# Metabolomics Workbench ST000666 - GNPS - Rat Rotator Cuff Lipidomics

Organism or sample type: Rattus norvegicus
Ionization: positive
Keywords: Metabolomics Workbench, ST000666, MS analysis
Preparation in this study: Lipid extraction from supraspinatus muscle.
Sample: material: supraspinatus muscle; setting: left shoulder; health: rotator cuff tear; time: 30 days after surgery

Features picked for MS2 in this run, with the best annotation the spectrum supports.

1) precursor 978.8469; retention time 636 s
978.8462 999 precursor
881.7551 569 C57H101O6+ (C6H11N lost)
961.8189 114 C63H109O6+ (NH3 lost)
603.5326 66 C39H71O4+
679.5633 62 C45H75O4+
631.5646 51 C41H75O4+
657.5789 50 C43H77O4+
681.5775 45
677.5486 42 C45H73O4+
651.5325 39 C43H71O4+
629.5478 34 C41H73O4+
625.5172 26 C41H69O4+
ID: Ion formula probably C63H112NO6+.

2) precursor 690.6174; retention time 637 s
369.3505 999 C27H45+
537.5115 912
690.6184 177 precursor
147.1151 49
ID: [M+NH4]+ of CE 20:4, C47H76O2 (rule-based lipid annotation). Double-bond position and branching are not determined.

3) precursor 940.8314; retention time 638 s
940.8233 999 precursor
629.5502 177 C41H73O4+
631.5648 171 C41H75O4+
601.5181 123 C39H69O4+
619.5635 107 C40H75O4+
603.5338 97 C39H71O4+
627.5335 83 C41H71O4+
923.8038 76 C60H107O6+ (NH3 lost)
641.5477 45 C42H73O4+
625.5184 43 C41H69O4+
653.5475 42 C43H73O4+
591.5331 35 C38H71O4+
639.5322 35 C42H71O4+
593.5475 34 C38H73O4+
ID: triacylglycerol; TG 57:5; C60H106O6; [M+NH4]+. Only the total of carbons and double bonds is known.

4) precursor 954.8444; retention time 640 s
954.8449 999 precursor
937.8209 243 C61H109O6+ (NH3 lost)
655.5654 205 C43H75O4+
657.5812 205 C43H77O4+
653.5491 113 C43H73O4+
605.5500 106 C39H73O4+
599.5033 82 C39H67O4+
627.5348 64 C41H71O4+
681.5817 63 C45H77O4+
603.5342 62 C39H71O4+
923.7894 61
601.5184 48 C39H69O4+
577.5192 47 C37H69O4+
629.5501 43 C41H73O4+
ID: The ion is C61H112NO6+. Class: Glycerolipids. Estimated probability 0.99.

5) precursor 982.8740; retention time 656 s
982.8776 999 precursor
685.6122 126 C45H81O4+
959.8745 124
938.8226 103 C60H108NO6+ (C3H8 lost)
965.8518 101 C63H113O6+ (NH3 lost)
599.5032 66 C39H67O4+
683.5957 42 C45H79O4+
633.5781 33
681.5795 32 C45H77O4+
687.6252 30 C45H83O4+
923.8004 26
601.5177 16 C39H69O4+
661.6100 16 C43H81O4+
597.4875 15 C39H65O4+
ID: The ion is C63H116NO6+. Class: Glycerolipids. Estimated probability 0.98.
